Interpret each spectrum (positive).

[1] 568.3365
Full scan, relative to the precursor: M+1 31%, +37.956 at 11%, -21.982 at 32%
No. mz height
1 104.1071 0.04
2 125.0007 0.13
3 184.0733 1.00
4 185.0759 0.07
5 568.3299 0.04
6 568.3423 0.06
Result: Level 3: LPC 22:6 | C30H50NO7P | [M+H]+. Double-bond position and branching are not determined. Retention 3.4 min. Energy setting: 15.
Peaks: 568.3423 precursor; 184.0733 C5H15NO4P+; 125.0007 C2H6O4P+; 104.1071 C5H14NO+

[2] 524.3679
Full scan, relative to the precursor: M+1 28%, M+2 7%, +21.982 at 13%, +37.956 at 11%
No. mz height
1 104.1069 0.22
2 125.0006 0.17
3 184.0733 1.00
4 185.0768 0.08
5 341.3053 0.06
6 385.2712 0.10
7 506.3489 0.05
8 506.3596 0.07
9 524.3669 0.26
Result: Lipid: LPC 18:0 (C26H54NO7P, [M+H]+). Branching and the place of the chain on the backbone are not determined. Retention 3.6 min. Energy setting: 15.
Peaks: 524.3669 precursor; 506.3596 C26H53NO6P+ (loss of H2O); 385.2712 C18H42O6P+; 341.3053 C21H41O3+; 184.0733 C5H15NO4P+; 125.0006 C2H6O4P+; 104.1069 C5H14NO+

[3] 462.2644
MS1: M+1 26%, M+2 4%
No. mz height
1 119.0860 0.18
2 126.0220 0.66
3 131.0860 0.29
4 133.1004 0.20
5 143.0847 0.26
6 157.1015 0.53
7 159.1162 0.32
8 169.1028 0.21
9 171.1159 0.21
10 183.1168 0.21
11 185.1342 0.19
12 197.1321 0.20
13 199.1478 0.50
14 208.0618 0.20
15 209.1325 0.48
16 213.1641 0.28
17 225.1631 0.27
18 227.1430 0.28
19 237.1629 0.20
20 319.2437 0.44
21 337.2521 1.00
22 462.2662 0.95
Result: Best ion formula, uncertain: C26H40NO4S+. Retention 3.7 min. Energy setting: 15.
Peaks: 462.2662 precursor; 337.2521 C24H33O+; 237.1629 C18H21+; 227.1430 C16H19O+; 225.1631 C17H21+; 213.1641 C16H21+; 209.1325 C16H17+; 208.0618 C10H10NO4+; 199.1478 C15H19+; 197.1321 C15H17+; 183.1168 C14H15+; 171.1159 C13H15+; 159.1162 C12H15+; 157.1015 C12H13+; 143.0847 C11H11+; 133.1004 C10H13+; 131.0860 C10H11+; 126.0220 C2H8NO3S+; 119.0860 C9H11+

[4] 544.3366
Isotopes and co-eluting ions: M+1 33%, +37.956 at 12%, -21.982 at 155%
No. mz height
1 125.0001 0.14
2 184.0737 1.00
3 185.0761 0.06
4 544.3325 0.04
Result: Lipid LPC 20:4 (C28H50NO7P, [M+H]+); chains and positions are not fixed. Retention 3.7 min. Energy setting: 15.
Peaks: 184.0737 C5H15NO4P+; 125.0001 C2H6O4P+

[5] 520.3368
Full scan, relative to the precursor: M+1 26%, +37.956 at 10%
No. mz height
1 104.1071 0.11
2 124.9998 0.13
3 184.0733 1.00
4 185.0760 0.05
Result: [M+H]+ of LPC 18:2, C26H50NO7P (rule-based lipid annotation). Retention 3.5 min. Energy setting: 15.
Peaks: 184.0733 C5H15NO4P+; 124.9998 C2H6O4P+; 104.1071 C5H14NO+

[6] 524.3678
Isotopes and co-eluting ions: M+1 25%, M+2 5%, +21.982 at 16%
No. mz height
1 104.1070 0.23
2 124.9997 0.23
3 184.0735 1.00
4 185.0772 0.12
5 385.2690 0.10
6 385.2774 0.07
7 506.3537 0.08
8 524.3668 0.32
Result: LPC 18:0, C26H54NO7P, [M+H]+; lysophosphatidylcholine by its class-specific fragments. Branching and the place of the chain on the backbone are not determined. Retention 3.9 min. Energy setting: 15.
Peaks: 524.3668 precursor; 184.0735 C5H15NO4P+; 124.9997 C2H6O4P+; 104.1070 C5H14NO+

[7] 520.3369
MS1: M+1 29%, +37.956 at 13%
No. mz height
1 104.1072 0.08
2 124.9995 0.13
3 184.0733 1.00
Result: lysophosphatidylcholine; LPC 18:2; C26H50NO7P; [M+H]+. Retention 3.8 min. Energy setting: 15.
Peaks: 184.0733 C5H15NO4P+; 124.9995 C2H6O4P+; 104.1072 C5H14NO+

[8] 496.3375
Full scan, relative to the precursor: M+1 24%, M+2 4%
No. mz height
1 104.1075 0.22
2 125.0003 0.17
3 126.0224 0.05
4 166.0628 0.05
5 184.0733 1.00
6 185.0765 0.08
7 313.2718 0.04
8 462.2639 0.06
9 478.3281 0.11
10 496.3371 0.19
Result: LPC 16:0, C24H50NO7P, [M+H]+; lysophosphatidylcholine by its class-specific fragments. Retention 3.8 min. Energy setting: 15.
Peaks: 496.3371 precursor; 478.3281 C24H49NO6P+ (loss of H2O); 184.0733 C5H15NO4P+; 166.0628 C5H13NO3P+; 125.0003 C2H6O4P+; 104.1075 C5H14NO+

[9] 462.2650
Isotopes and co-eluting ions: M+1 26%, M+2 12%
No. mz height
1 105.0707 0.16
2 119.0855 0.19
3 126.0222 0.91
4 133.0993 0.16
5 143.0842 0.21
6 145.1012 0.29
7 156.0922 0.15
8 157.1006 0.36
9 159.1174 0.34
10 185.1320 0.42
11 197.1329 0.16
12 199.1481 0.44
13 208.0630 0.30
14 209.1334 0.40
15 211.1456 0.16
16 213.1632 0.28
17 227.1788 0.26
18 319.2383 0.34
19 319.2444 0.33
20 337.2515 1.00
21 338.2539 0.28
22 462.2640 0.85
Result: Level 3: related to the [M+H-2H2O]+ ion of Taurodeoxycholic acid, CC(CCC(=O)NCCS(=O)(=O)O)C1CCC2C3CCC4CC(O)CCC4(C)C3CC(O)C12C, with -H2 (-2.0157 Da). 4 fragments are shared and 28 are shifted. Ion formula C26H40NO4S+. The formula is firmer than the structure. Retention 3.4 min. Energy setting: 15.
Peaks: 462.2640 precursor; 337.2515 C24H33O+; 227.1788 C17H23+; 213.1632 C16H21+; 209.1334 C16H17+; 208.0630 C7H14NO4S+; 199.1481 C15H19+; 197.1329 C15H17+; 185.1320 C14H17+; 159.1174 C12H15+; 157.1006 C12H13+; 145.1012 C11H13+; 126.0222 C2H8NO3S+; 119.0855 C9H11+; 105.0707 C8H9+

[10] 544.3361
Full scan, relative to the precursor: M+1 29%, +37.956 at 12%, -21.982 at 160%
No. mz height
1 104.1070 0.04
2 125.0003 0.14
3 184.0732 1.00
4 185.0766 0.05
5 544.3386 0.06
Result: Lipid LPC 20:4 (C28H50NO7P, [M+H]+); chains and positions are not fixed. Retention 3.4 min. Energy setting: 15.
Peaks: 544.3386 precursor; 184.0732 C5H15NO4P+; 125.0003 C2H6O4P+; 104.1070 C5H14NO+

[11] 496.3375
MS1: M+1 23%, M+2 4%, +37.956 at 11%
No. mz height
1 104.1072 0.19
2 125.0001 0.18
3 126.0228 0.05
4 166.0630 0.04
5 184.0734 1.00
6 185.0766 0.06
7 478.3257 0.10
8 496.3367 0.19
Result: [M+H]+ of LPC 16:0, C24H50NO7P (rule-based lipid annotation). Retention 3.3 min. Energy setting: 15.
Peaks: 496.3367 precursor; 184.0734 C5H15NO4P+; 166.0630 C5H13NO3P+; 125.0001 C2H6O4P+; 104.1072 C5H14NO+

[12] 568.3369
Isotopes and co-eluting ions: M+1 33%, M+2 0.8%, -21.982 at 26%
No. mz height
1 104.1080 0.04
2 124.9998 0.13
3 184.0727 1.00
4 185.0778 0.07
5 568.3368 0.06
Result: Lipid: LPC 22:6 (C30H50NO7P, [M+H]+). Retention 3.7 min. Energy setting: 15.
Peaks: 568.3368 precursor; 184.0727 C5H15NO4P+; 124.9998 C2H6O4P+; 104.1080 C5H14NO+

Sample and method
Mass spectrometer: Waters SYNAPT G2-S
